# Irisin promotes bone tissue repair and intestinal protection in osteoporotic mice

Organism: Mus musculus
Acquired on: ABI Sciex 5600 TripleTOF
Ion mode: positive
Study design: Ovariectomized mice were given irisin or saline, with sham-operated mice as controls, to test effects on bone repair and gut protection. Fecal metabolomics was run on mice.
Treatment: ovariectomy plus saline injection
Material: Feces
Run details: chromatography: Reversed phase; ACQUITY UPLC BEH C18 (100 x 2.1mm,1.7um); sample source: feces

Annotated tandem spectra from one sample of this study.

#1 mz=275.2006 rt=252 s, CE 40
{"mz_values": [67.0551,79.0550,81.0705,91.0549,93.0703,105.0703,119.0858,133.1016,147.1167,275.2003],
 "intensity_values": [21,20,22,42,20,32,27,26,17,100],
 "ion": ["C5H7+","C6H7+","C6H9+","C7H7+","C7H9+","C8H9+","C9H11+","C10H13+","C11H15+","precursor"]}
Annotation: The ion is C18H27O2+. Likely class: Fatty Acyls. Confidence 1.00.

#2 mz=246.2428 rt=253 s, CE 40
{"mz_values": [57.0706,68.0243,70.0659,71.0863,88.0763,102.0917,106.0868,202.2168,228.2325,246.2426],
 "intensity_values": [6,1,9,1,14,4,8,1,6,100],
 "ion": ["C4H9+","","","C5H11+","","","","C12H28NO+","C14H30NO+","precursor"]}
Annotation: The ion is C14H32NO2+. Confidence 1.00.

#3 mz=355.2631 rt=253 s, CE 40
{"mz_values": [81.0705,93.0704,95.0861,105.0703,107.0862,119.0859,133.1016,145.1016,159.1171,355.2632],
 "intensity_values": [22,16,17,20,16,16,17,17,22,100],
 "ion": ["C6H9+","C7H9+","C7H11+","C8H9+","C8H11+","C9H11+","C10H13+","C11H13+","C12H15+","precursor"]}
Annotation: The ion is C24H35O2+. Likely class: Steroids and steroid derivatives. Confidence 1.00.

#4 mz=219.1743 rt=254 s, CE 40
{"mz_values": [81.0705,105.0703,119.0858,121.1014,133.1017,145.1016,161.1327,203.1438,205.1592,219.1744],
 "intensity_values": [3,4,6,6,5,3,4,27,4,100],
 "ion": ["C6H9+","C8H9+","C9H11+","C9H13+","C10H13+","C11H13+","C12H17+","C14H19O+","C14H21O+","precursor"]}
Annotation: The ion is C15H23O+. Likely class: Benzene and substituted derivatives. Confidence 1.00.

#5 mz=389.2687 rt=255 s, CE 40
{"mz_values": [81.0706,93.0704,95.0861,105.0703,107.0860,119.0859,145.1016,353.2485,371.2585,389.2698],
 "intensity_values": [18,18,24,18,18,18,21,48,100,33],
 "ion": ["C6H9+","C7H9+","C7H11+","C8H9+","C8H11+","C9H11+","C11H13+","C24H33O2+","C24H35O3+","precursor"]}
Annotation: The ion is C24H37O4+. Likely class: Steroids and steroid derivatives. Confidence 0.99.

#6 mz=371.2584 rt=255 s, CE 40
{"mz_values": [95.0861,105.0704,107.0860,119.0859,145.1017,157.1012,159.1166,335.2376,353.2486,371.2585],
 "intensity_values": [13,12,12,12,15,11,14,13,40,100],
 "ion": ["C7H11+","C8H9+","C8H11+","C9H11+","C11H13+","C12H13+","C12H15+","C24H31O+","C24H33O2+","precursor"]}
Annotation: The ion is C24H35O3+. Likely class: Steroids and steroid derivatives. Possibly formed in the source. Confidence 1.00.

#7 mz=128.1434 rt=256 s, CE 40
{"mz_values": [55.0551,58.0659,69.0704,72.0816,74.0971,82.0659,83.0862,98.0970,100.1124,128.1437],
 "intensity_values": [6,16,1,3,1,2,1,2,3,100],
 "ion": ["C4H7+","C3H8N+","C5H9+","C4H10N+","C4H12N+","","C6H11+","C6H12N+","C6H14N+","precursor"]}
Annotation: C8H18N+; most likely C8H17N as [M+H]+. No structure assigned. Confidence 0.80.
Possible structures for C8H17N [M+H]+ (probability): 0.14 N-ethylhex-2-en-1-amine, CCCC=CCNCC; 0.05 N-Ethyl-hexahydro-1H-azepine, CCN1CCCCCC1; 0.03 N-Ethylcyclohexylamine, CCNC1CCCCC1; 0.78 something else

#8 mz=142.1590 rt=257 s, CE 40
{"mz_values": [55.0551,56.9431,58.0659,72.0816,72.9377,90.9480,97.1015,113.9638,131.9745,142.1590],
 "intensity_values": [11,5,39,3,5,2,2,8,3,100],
 "ion": ["C4H7+","","C3H8N+","C4H10N+","","","C7H13+","","","precursor"]}
Annotation: The ion is C9H20N+. Confidence 0.98.

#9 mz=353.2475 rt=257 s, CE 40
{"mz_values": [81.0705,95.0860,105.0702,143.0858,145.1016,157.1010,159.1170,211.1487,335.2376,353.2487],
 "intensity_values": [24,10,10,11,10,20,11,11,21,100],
 "ion": ["C6H9+","C7H11+","C8H9+","C11H11+","C11H13+","C12H13+","C12H15+","C16H19+","C24H31O+","precursor"]}
Annotation: The ion is C24H33O2+. Likely class: Steroids and steroid derivatives. Possibly formed in the source. Confidence 0.99.

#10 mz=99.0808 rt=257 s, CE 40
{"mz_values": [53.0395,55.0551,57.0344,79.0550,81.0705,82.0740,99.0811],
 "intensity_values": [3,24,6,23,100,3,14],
 "ion": ["","C4H7+","C3H5O+","","C6H9+","","precursor"]}
Annotation: The ion is C6H11O+. Confidence 1.00.

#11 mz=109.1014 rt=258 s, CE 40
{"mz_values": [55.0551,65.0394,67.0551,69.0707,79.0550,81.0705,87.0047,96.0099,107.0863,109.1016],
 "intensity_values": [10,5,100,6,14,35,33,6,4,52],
 "ion": ["C4H7+","C5H5+","C5H7+","C5H9+","C6H7+","C6H9+","","","","precursor"]}
Annotation: The ion is C8H13+. Confidence 1.00.

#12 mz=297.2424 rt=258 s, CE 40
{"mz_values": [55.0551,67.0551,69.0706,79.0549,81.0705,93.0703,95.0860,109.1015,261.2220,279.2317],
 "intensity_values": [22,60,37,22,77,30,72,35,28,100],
 "ion": ["C4H7+","C5H7+","C5H9+","C6H7+","C6H9+","C7H9+","C7H11+","C8H13+","C18H29O+","C18H31O2+"]}
Annotation: The ion is C18H33O3+. Confidence 1.00.

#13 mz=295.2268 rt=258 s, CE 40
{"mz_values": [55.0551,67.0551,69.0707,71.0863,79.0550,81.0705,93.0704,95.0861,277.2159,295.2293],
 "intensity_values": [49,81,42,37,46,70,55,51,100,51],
 "ion": ["C4H7+","C5H7+","C5H9+","C5H11+","C6H7+","C6H9+","C7H9+","C7H11+","C18H29O2+","precursor"]}
Annotation: The ion is C18H31O3+. Confidence 1.00.

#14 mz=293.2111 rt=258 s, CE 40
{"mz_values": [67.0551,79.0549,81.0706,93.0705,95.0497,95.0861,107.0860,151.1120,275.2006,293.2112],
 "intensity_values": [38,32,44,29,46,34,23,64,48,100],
 "ion": ["C5H7+","C6H7+","C6H9+","C7H9+","C6H7O+","C7H11+","C8H11+","C10H15O+","C18H27O2+","precursor"]}
Annotation: The ion is C18H29O3+. Possibly formed in the source. Confidence 1.00.

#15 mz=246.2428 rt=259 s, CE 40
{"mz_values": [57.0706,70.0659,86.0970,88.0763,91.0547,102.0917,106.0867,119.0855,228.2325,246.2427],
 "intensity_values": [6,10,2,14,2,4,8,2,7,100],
 "ion": ["C4H9+","","","","","","","","C14H30NO+","precursor"]}
Annotation: The ion is C14H32NO2+. Confidence 1.00.

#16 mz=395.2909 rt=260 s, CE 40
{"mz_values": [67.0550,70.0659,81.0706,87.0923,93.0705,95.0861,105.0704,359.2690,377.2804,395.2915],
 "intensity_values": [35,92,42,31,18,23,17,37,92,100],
 "ion": ["C5H7+","C4H8N+","C6H9+","C4H11N2+","C7H9+","C7H11+","C8H9+","C22H35N2O2+","C22H37N2O3+","precursor"]}
Annotation: The ion is C22H39N2O4+. Confidence 0.97.

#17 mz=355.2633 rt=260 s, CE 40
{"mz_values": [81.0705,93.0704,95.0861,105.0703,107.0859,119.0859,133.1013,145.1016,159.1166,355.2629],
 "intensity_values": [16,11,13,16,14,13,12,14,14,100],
 "ion": ["C6H9+","C7H9+","C7H11+","C8H9+","C8H11+","C9H11+","C10H13+","C11H13+","C12H15+","precursor"]}
Annotation: The ion is C24H35O2+. Likely class: Steroids and steroid derivatives. Confidence 1.00.

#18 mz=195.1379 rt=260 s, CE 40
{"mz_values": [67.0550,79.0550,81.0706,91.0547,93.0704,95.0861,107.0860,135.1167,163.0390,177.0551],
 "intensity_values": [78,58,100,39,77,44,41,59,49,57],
 "ion": ["C5H7+","C6H7+","C6H9+","C7H7+","C7H9+","C7H11+","C8H11+","C10H15+","",""]}
Annotation: The ion is C12H19O2+. Confidence 1.00.

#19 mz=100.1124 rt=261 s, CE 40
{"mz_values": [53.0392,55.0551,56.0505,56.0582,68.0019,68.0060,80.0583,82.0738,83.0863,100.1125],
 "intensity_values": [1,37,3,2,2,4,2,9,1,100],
 "ion": ["","C4H7+","C3H6N+","","","","","","","precursor"]}
Annotation: The ion is C6H14N+. Confidence 1.00.

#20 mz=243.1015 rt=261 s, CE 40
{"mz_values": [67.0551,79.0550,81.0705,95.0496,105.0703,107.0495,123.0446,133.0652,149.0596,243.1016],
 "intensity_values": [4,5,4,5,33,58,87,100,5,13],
 "ion": ["","C6H7+","","C6H7O+ from *c1ccc(O)cc1","C8H9+","C7H7O+ hydroxybenzyl","C7H7O2+","C9H9O+","C9H9O2+ from *C1COc2cc(O)ccc2C1","precursor"]}
Annotation: Level 2: Equol | C15H14O3 | [M+H]+ | Oc1ccc(C2COc3cc(O)ccc3C2)cc1. Class: Phenylpropanoids and polyketides / Isoflavonoids.

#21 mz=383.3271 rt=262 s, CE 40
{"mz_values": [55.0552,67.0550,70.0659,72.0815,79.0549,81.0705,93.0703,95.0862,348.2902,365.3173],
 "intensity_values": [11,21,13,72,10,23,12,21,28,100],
 "ion": ["C4H7+","C5H7+","C4H8N+","C4H10N+","C6H7+","C6H9+","C7H9+","C7H11+","C22H38NO2+","C22H41N2O2+"]}
Annotation: C22H43N2O3+; most likely C22H42N2O3 as [M+H]+. No structure assigned. Confidence 0.98.

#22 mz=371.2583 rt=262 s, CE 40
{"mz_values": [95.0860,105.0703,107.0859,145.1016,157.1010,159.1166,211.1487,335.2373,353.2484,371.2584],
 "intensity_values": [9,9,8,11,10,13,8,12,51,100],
 "ion": ["C7H11+","C8H9+","C8H11+","C11H13+","C12H13+","C12H15+","C16H19+","C24H31O+","C24H33O2+","precursor"]}
Annotation: The ion is C24H35O3+. Likely class: Steroids and steroid derivatives. Possibly formed in the source. Confidence 1.00.

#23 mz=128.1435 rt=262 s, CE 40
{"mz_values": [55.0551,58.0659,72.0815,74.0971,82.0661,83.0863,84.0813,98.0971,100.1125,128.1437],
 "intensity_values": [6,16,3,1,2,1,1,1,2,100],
 "ion": ["C4H7+","C3H8N+","C4H10N+","C4H12N+","","C6H11+","C5H10N+","C6H12N+","C6H14N+","precursor"]}
Annotation: The ion is C8H18N+. Confidence 1.00.

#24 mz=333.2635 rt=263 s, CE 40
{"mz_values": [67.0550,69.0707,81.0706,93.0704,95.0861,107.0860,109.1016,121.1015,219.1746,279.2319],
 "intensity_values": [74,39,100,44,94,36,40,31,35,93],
 "ion": ["C5H7+","C5H9+","C6H9+","C7H9+","C7H11+","C8H11+","C8H13+","C9H13+","C15H23O+","C18H31O2+"]}
Annotation: C18H37O5+; most likely C18H36O5 as [M+H]+. No structure assigned. Likely class: Fatty Acyls. Confidence 0.95.
Possible structures for C18H36O5 [M+H]+ (probability): 0.05 CCCCCC(O)C(O)CC(O)CCCCCCCCC(=O)O (in silico); 0.04 9,10,13-trihydroxystearic acid, CCCCCC(O)CCC(O)C(O)CCCCCCCC(=O)O; 0.03 9,12,13-trihydroxyoctadecanoic acid, CCCCCC(O)C(O)CCC(O)CCCCCCCC(=O)O (in silico); 0.88 something else

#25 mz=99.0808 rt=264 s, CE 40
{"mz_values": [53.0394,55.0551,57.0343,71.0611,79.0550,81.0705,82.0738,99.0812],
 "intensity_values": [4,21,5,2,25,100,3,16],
 "ion": ["","C4H7+","C3H5O+","","","C6H9+","","precursor"]}
Annotation: The ion is C6H11O+. Confidence 1.00.

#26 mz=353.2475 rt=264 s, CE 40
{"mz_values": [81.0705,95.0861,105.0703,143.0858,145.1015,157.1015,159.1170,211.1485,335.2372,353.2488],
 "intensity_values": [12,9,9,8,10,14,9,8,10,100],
 "ion": ["C6H9+","C7H11+","C8H9+","C11H11+","C11H13+","C12H13+","C12H15+","C16H19+","C24H31O+","precursor"]}
Annotation: The ion is C24H33O2+. Likely class: Steroids and steroid derivatives. Possibly formed in the source. Confidence 0.99. Co-elutes with 22, which gives this ion as a fragment: possibly formed in the source.

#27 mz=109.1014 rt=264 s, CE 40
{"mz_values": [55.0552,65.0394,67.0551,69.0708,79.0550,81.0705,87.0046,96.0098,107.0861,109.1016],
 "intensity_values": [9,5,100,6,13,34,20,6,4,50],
 "ion": ["C4H7+","C5H5+","C5H7+","C5H9+","C6H7+","C6H9+","","","","precursor"]}
Annotation: The ion is C8H13+. Confidence 1.00.

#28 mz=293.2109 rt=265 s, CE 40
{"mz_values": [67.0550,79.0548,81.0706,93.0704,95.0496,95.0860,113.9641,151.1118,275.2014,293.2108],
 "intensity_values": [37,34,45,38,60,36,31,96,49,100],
 "ion": ["C5H7+","C6H7+","C6H9+","C7H9+","C6H7O+","C7H11+","","C10H15O+","C18H27O2+","precursor"]}
Annotation: The ion is C18H29O3+. Confidence 1.00.

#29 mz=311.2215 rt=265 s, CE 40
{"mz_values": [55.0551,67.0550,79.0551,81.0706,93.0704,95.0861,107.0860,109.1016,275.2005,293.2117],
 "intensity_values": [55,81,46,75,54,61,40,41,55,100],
 "ion": ["C4H7+","C5H7+","C6H7+","C6H9+","C7H9+","C7H11+","C8H11+","C8H13+","C18H27O2+","C18H29O3+"]}
Annotation: The ion is C18H31O4+. Confidence 1.00.

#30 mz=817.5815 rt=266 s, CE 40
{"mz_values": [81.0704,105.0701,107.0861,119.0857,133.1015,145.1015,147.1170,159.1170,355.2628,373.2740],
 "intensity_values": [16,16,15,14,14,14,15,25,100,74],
 "ion": ["C6H9+","C8H9+","C8H11+","C9H11+","C10H13+","C11H13+","C11H15+","C12H15+","C24H35O2+","C24H37O3+"]}
Annotation: The ion is C48H81O10+. Likely class: Steroids and steroid derivatives. Confidence 1.00.
Possible structures for C24H40O5 [2M+H]+ (probability): 0.30 cholic acid, CC(CCC(=O)O)C1CCC2C3C(O)CC4CC(O)CCC4(C)C3CC(O)C12C; 0.70 something else

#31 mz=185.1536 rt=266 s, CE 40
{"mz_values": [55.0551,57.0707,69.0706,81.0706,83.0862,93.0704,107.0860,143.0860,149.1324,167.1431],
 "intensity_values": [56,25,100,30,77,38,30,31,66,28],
 "ion": ["C4H7+","C4H9+","C5H9+","C6H9+","C6H11+","C7H9+","C8H11+","","C11H17+","C11H19O+"]}
Annotation: The ion is C11H21O2+. Confidence 1.00.

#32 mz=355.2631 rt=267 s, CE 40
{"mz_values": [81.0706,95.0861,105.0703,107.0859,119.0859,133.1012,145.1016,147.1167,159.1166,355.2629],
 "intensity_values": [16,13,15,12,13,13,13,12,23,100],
 "ion": ["C6H9+","C7H11+","C8H9+","C8H11+","C9H11+","C10H13+","C11H13+","C11H15+","C12H15+","precursor"]}
Annotation: The ion is C24H35O2+. Likely class: Steroids and steroid derivatives. Possibly formed in the source. Confidence 1.00.

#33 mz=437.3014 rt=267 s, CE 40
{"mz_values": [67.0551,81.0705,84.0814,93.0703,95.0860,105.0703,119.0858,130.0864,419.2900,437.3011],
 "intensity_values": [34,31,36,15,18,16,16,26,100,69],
 "ion": ["C5H7+","C6H9+","C5H10N+","C7H9+","C7H11+","C8H9+","C9H11+","C6H12NO2+","C24H39N2O4+","precursor"]}
Annotation: C24H41N2O5+; most likely C24H40N2O5 as [M+H]+. No structure assigned. Confidence 0.80.

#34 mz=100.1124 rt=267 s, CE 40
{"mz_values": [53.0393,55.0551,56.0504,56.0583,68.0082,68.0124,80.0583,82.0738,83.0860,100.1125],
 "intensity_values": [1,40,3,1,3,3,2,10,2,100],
 "ion": ["","C4H7+","C3H6N+","","","","","","C6H11+","precursor"]}
Annotation: The ion is C6H14N+. Confidence 1.00.

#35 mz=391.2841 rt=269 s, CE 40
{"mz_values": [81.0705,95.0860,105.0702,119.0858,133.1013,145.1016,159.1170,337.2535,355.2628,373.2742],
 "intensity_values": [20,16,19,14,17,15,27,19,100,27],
 "ion": ["C6H9+","C7H11+","C8H9+","C9H11+","C10H13+","C11H13+","C12H15+","C24H33O+","C24H35O2+","C24H37O3+"]}
Annotation: C24H39O4+; most likely C24H38O4 as [M+H]+. No structure assigned. Likely class: Steroids and steroid derivatives. Confidence 0.80.
Possible structures for C24H38O4 [M+H]+ (probability): 0.09 CC(CCC(=O)O)C1CCC2C3CC(=O)C4CC(O)CCC4(C)C3CCC12C; 0.05 3beta,7beta-Dihydroxychol-5-en-24-oic Acid, CC(CCC(=O)O)C1CCC2C3C(O)C=C4CC(O)CCC4(C)C3CCC12C; 0.86 something else

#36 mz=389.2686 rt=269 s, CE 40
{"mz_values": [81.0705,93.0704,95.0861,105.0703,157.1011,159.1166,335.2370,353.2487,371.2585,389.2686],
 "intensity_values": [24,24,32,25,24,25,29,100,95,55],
 "ion": ["C6H9+","C7H9+","C7H11+","C8H9+","C12H13+","C12H15+","C24H31O+","C24H33O2+","C24H35O3+","precursor"]}
Annotation: The ion is C24H37O4+. Likely class: Steroids and steroid derivatives. Confidence 0.97.

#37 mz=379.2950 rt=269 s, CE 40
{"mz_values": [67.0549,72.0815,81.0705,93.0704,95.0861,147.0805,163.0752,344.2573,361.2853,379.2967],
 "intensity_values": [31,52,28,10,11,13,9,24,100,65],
 "ion": ["C5H7+","C4H10N+","C6H9+","C7H9+","C7H11+","C10H11O+","C10H11O2+","","C22H37N2O2+","precursor"]}
Annotation: C22H39N2O3+; most likely C22H38N2O3 as [M+H]+. No structure assigned. Confidence 0.74.

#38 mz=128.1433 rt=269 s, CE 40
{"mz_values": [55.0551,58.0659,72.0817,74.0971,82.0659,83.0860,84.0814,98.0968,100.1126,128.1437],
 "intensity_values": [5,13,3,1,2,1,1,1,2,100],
 "ion": ["C4H7+","C3H8N+","C4H10N+","C4H12N+","","C6H11+","C5H10N+","C6H12N+","C6H14N+","precursor"]}
Annotation: The ion is C8H18N+. Confidence 1.00.
